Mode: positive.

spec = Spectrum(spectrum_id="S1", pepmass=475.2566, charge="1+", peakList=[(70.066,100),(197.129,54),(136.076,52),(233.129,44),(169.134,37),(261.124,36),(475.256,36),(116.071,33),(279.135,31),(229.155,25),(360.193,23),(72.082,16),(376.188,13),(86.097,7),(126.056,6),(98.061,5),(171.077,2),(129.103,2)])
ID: Likely formula C24H34N4O6 ([M+H]+, ion C24H35N4O6+). (p = 0.99). tR 347 s.
Peaks:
  m/z 475.256 precursor
  m/z 376.188 C19H26N3O5+ (C5H9NO lost)
  m/z 360.193 C19H26N3O4+
  m/z 279.135 C14H19N2O4+
  m/z 261.124 C14H17N2O3+
  m/z 233.129 C13H17N2O2+
  m/z 229.155 C11H21N2O3+
  m/z 197.129 C10H17N2O2+
  m/z 169.134 C9H17N2O+
  m/z 136.076 C8H10NO+
  m/z 126.056 C6H8NO2+
  m/z 116.071 C5H10NO2+
  m/z 98.061 C5H8NO+
  m/z 86.097 C5H12N+
  m/z 72.082 C4H10N+
  m/z 70.066 C4H8N+
Chance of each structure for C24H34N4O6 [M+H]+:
  CC(C)C(N)C(=O)N1CCCC1C(=O)NC(Cc1ccc(O)cc1)C(=O)N1CCCC1C(=O)O (in silico) 0.22
  not listed 0.78

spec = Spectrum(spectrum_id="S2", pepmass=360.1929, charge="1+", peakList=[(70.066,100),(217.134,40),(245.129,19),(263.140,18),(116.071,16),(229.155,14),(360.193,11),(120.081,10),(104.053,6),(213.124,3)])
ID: Likely formula C19H25N3O4 ([M+H]+, ion C19H26N3O4+). (p = 0.99). tR 346 s.
Peaks:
  m/z 360.193 precursor
  m/z 263.140 C14H19N2O3+ (C5H7NO lost)
  m/z 245.129 C14H17N2O2+
  m/z 229.155 C11H21N2O3+
  m/z 217.134 C13H17N2O+
  m/z 120.081 C8H10N+
  m/z 116.071 C5H10NO2+
  m/z 70.066 C4H8N+
Chance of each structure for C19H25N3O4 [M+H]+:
  Pro-Phe-Pro, O=C(NC(Cc1ccccc1)C(=O)N1CCCC1C(=O)O)C1CCCN1 0.59
  Phe-Pro-Pro, NC(Cc1ccccc1)C(=O)N1CCCC1C(=O)N1CCCC1C(=O)O 0.05
  not listed 0.36

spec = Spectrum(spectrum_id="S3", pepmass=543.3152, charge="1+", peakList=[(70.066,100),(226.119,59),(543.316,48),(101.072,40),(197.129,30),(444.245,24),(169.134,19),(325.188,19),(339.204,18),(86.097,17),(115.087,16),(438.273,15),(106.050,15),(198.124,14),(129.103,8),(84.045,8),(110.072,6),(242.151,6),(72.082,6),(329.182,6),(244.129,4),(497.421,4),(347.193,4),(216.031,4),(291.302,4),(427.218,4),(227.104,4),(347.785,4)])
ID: Likely formula C24H42N6O8 ([M+H]+, ion C24H43N6O8+). Likely class: Polypeptides. (p = 0.99). tR 346 s.
Peaks:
  m/z 543.316 precursor
  m/z 438.273 C21H36N5O5+
  m/z 242.151 C11H20N3O3+
  m/z 226.119 C10H16N3O3+
  m/z 198.124 C9H16N3O2+
  m/z 197.129 C10H17N2O2+
  m/z 169.134 C9H17N2O+
  m/z 129.103 C6H13N2O+
  m/z 115.087 C5H11N2O+
  m/z 110.072 C5H8N3+
  m/z 106.050 C3H8NO3+
  m/z 101.072 C4H9N2O+
  m/z 86.097 C5H12N+
  m/z 84.045 C4H6NO+
  m/z 72.082 C4H10N+
  m/z 70.066 C4H8N+

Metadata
Organism: Yokenella regensburgei
MS platform: Q Exactive
Preparation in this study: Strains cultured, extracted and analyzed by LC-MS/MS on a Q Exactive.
Strain: BAC068
Title: Tiny Earth JGI strains Batch 1
Tags: Tiny Earth, JGI, Antibiotic Discovery
